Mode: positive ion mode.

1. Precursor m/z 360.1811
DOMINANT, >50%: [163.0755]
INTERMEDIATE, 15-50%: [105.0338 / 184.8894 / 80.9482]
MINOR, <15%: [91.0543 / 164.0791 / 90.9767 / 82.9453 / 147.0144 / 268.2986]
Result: Composition C20H26NO5+; not identified further. Another ion of the same compound would help confirm this. Confidence 0.96. Retention time: 5.1 min.
Peak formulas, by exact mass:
- 163.0755: C10H11O2+
- 105.0338: C7H5O+
- 91.0543: C7H7+

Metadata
Instrument: Q Exactive
Run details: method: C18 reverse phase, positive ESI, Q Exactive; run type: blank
Tags: SEED, untargeted metabolomics, fecal
